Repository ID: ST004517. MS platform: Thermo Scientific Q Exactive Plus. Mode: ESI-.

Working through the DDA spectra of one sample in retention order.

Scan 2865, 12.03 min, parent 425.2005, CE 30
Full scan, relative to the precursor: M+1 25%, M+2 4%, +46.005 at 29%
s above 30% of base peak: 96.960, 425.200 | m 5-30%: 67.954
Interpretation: C22H33O6S-; most likely C22H34O6S as [M-H]-. No structure assigned. Confidence 0.94.
Peaks:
96.960 HO4S-
425.200 precursor

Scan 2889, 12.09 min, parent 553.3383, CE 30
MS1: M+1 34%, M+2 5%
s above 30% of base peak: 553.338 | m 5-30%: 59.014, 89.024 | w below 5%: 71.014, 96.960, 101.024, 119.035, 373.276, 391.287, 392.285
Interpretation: C30H49O9-; most likely C30H50O9 as [M-H]-. No structure assigned. Confidence 0.95.
Peaks:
59.014 C2H3O2-
71.014 C3H3O2-
89.024 C3H5O3-
101.024 C4H5O3-
119.035 C4H7O4-
553.338 precursor
Structure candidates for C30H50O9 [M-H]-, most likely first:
0.13 CC(CCC(=O)O)C1CCC2C3CC(OC4OC(CO)C(O)C(O)C4O)C4CC(O)CCC4(C)C3CCC12C
0.11 CC(CCC(=O)O)C1CCC2C3CCC4CC(OC5OC(CO)C(O)C(O)C5O)CCC4(C)C3CC(O)C12C
0.05 chenodeoxycholic acid-3-O-glucoside, CC(CCC(=O)O)C1CCC2C3C(O)CC4CC(OC5OC(CO)C(O)C(O)C5O)CCC4(C)C3CCC12C
0.71 none of these

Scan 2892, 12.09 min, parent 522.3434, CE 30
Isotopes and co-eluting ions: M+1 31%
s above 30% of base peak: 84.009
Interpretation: Formula only (level 4): C29H49NO7, [M-H]-.
Peaks:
84.009 C3H2NO2-

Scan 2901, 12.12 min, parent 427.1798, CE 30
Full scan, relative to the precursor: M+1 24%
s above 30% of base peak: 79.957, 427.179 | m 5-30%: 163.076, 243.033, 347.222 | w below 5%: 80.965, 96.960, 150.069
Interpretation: C21H31O7S-; most likely C21H32O7S as [M-H]-. No structure assigned. Confidence 0.98.
Peaks:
80.965 HO3S-
96.960 HO4S-
163.076 C10H11O2-
243.033 C10H11O5S-
347.222 C21H31O4-
427.179 precursor
Structure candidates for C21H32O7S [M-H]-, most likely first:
0.19 Cc1c(C)c2c(c(C)c1OS(=O)(=O)O)CCC(C)(CCCC(C)CCC(=O)O)O2 (in silico)
0.81 none of these

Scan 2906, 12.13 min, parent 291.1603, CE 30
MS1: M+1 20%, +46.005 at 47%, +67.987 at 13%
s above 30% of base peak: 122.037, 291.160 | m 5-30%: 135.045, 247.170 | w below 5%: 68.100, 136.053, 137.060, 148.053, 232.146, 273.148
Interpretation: C17H23O4-; most likely C17H24O4 as [M-H]-. No structure assigned. Confidence 0.99.
Peaks:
122.037 C7H6O2-•
135.045 C8H7O2-
137.060 C8H9O2-
247.170 C16H23O2-
273.148 C17H21O3-
291.160 precursor
Structure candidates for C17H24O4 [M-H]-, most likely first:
0.49 Cc1cc(O)cc2c1OC(C)(CCCC(C)C(=O)O)CC2
0.04 CCC(CC1(C)CCc2cc(O)c(C)c(C)c2O1)C(=O)O
0.47 none of these

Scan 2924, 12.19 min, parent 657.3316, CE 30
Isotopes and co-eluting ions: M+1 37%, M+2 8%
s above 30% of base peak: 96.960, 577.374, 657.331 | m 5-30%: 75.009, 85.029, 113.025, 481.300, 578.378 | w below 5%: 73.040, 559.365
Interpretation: C33H53O11S-; most likely C33H54O11S as [M-H]-. No structure assigned. Class: Steroids and steroid derivatives. Confidence 0.97.
Peaks:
75.009 C2H3O3-
85.029 C4H5O2-
96.960 HO4S-
113.025 C5H5O3-
481.300 C27H45O5S-
559.365 C33H51O7-
577.374 C33H53O8-
657.331 precursor
Structure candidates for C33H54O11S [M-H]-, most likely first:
0.13 CC(C)CCCC(C)C1CCC2C3CC(OS(=O)(=O)O)C4CC(OC5OC(C(=O)O)C(O)C(O)C5O)CCC4(C)C3=CCC12C (in silico)
0.11 CC(C)C(CCC(C)C1CCC2C3CC=C4CC(OS(=O)(=O)O)CCC4(C)C3CCC12C)OC1OC(C(=O)O)C(O)C(O)C1O
0.76 none of these

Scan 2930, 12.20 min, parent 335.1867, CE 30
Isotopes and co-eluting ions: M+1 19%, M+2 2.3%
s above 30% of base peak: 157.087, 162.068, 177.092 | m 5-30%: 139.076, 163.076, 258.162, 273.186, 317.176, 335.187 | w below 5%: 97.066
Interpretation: Ion formula C19H27O5-; adduct and structure open. Confidence 1.00.
Peaks:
97.066 C6H9O-
139.076 C8H11O2-
157.087 C8H13O3-
162.068 C10H10O2-•
163.076 C10H11O2-
177.092 C11H13O2-
273.186 C18H25O2-
317.176 C19H25O4-
335.187 precursor

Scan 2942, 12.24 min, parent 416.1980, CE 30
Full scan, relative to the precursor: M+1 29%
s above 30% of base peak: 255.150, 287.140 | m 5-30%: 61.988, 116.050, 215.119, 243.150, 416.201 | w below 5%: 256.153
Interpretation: Ion formula C25H26N3O3-; adduct and structure open. Confidence 0.97.
Peaks:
116.050 C8H6N-
215.119 C13H15N2O-
243.150 C15H19N2O-
255.150 C16H19N2O-
287.140 C16H19N2O3-
416.201 precursor

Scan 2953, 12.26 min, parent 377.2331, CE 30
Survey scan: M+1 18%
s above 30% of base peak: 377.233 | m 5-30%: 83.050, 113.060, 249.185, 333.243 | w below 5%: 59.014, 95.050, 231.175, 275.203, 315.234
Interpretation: C22H33O5-; most likely C22H34O5 as [M-H]-. No structure assigned. Confidence 0.93.
Peaks:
59.014 C2H3O2-
83.050 C5H7O-
95.050 C6H7O-
113.060 C6H9O2-
231.175 C16H23O-
249.185 C16H25O2-
333.243 C21H33O3-
377.233 precursor

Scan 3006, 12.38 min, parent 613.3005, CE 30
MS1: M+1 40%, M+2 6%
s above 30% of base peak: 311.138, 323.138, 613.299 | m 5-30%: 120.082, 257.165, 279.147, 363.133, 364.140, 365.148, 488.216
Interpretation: C33H42N4NaO6-; most likely C33H44N4O6 as [M+Na-2H]-. No structure assigned. Class: Tetrapyrroles and derivatives. Another ion of the same compound would help confirm this. Confidence 0.92.
Peaks:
120.082 C8H10N-
257.165 C16H21N2O-
279.147 C16H20N2NaO-
311.138 C16H20N2NaO3-
323.138 C17H20N2NaO3-
363.133 C19H20N2NaO4-
364.140 C19H21N2NaO4-•
365.148 C19H22N2NaO4-
488.216 C26H31N3NaO5-
613.299 precursor

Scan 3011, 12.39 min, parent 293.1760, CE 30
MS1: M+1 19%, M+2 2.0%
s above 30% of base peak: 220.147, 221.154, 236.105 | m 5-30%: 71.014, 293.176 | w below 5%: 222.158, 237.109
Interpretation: Unknown.

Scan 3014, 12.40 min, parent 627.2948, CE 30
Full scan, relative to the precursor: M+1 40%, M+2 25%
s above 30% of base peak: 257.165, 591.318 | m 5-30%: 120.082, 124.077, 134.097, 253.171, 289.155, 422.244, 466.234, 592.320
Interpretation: C33H44ClN4O6-; most likely C33H44N4O6 as [M+Cl]-. No structure assigned. Class: Tetrapyrroles and derivatives. Confidence 0.94.
Peaks:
120.082 C8H10N-
124.077 C7H10NO-
134.097 C9H12N-
253.171 C17H21N2-
257.165 C16H21N2O-
289.155 C16H21N2O3-
422.244 C25H32N3O3-
466.234 C26H32N3O5-
591.318 C33H43N4O6-
Structure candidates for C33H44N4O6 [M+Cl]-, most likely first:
0.24 CCC1=C(C)C(Cc2[nH]c(Cc3[nH]c(C=C4NC(=O)C(C)C4CC)c(C)c3CCC(=O)O)c(CCC(=O)O)c2C)NC1=O
0.04 CCC1=C(C)C(Cc2[nH]c(Cc3[nH]c(CC4NC(=O)C(CC)=C4C)c(C)c3CCC(=O)O)c(CCC(=O)O)c2C)NC1=O
0.72 none of these

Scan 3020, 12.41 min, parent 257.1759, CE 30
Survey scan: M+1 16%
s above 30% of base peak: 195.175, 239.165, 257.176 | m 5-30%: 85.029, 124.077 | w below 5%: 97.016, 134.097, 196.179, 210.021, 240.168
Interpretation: Ion formula C14H25O4-; adduct and structure open. Confidence 1.00.
Peaks:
85.029 C4H5O2-
195.175 C13H23O-
239.165 C14H23O3-
257.176 precursor

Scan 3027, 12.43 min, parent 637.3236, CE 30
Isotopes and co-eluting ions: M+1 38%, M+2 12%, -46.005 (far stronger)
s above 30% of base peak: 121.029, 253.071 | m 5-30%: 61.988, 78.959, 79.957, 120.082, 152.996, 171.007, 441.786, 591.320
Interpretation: Ion formula C34H45N4O8-; adduct and structure open. Class: Tetrapyrroles and derivatives. Another ion of the same compound would help confirm this. Confidence 0.91.
Peaks:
120.082 C8H10N-
121.029 C7H5O2-
253.071 C12H13O6-
591.320 C33H43N4O6-

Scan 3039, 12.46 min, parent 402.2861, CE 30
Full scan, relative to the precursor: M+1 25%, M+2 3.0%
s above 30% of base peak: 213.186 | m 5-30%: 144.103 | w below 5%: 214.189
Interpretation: Ion formula C21H40NO6-; adduct and structure open. Class: Fatty Acyls. Confidence 0.98.
Peaks:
144.103 C7H14NO2-
213.186 C13H25O2-

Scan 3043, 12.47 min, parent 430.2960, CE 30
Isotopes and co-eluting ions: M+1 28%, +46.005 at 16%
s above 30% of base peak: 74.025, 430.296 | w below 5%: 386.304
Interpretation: C26H40NO4-; most likely C26H41NO4 as [M-H]-. No structure assigned. Class: Steroids and steroid derivatives. Confidence 0.90.
Peaks:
74.025 C2H4NO2-
430.296 precursor
Structure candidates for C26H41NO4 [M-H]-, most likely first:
0.43 CC(CCC(=O)NCC(=O)O)C1CCC2C3CC=C4CC(O)CCC4(C)C3CCC12C
0.09 CC(CCC(=O)NCC(=O)O)C1CCC2C3CCC4CC(=O)CCC4(C)C3CCC12C (in silico)
0.48 none of these

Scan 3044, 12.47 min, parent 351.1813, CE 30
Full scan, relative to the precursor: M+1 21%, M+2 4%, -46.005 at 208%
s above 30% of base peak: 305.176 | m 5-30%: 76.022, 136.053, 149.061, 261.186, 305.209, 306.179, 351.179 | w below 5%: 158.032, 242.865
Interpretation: Ion formula C19H27O6-; adduct and structure open. Confidence 0.99.
Peaks:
136.053 C8H8O2-•
149.061 C9H9O2-
261.186 C17H25O2-
305.176 C18H25O4-
351.179 precursor

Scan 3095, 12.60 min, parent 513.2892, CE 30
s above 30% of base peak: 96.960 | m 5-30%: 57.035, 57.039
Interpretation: C27H45O7S-; most likely C27H46O7S as [M-H]-. No structure assigned. Class: Steroids and steroid derivatives. Confidence 0.97.
Peaks:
57.035 C3H5O-
96.960 HO4S-
Structure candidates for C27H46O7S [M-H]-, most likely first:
0.09 eurysterol A sulfonic acid, CC(C)CCCC(C)C1CCC2C1(C)CCC1C23CC(O)C2(O)CC(OS(=O)(=O)O)CCC12CO3
0.09 CC(C)CCCC(C)C1CCC2C3=CC(OS(=O)(=O)O)C4(O)CC(O)CCC4(C)C3(O)CCC21C
0.05 CC(C)CC(O)CC(C)C1CCC2C3CC4OC45C(O)C(OS(=O)(=O)O)CCC5(C)C3CCC12C
0.04 CC(CC=CC(C)C1CCC2C1(C)CCC1C3(C)CCC(O)CC3CC(O)C12O)COS(=O)(=O)O
0.73 none of these

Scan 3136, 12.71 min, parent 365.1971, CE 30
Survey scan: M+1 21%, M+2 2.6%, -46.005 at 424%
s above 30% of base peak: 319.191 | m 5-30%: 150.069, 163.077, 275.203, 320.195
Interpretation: Ion formula C20H29O6-; adduct and structure open. Confidence 1.00.
Peaks:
150.069 C9H10O2-•
163.077 C10H11O2-
319.191 C19H27O4-

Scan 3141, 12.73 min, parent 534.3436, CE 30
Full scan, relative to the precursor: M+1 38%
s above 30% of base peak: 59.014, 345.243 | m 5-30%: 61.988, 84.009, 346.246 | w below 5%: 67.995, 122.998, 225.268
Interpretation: Formula C30H49NO7 ([M-H]-), rings plus double bonds: 7. No structure assigned.
Peaks:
59.014 C2H3O2-
84.009 C3H2NO2-
345.243 C22H33O3-
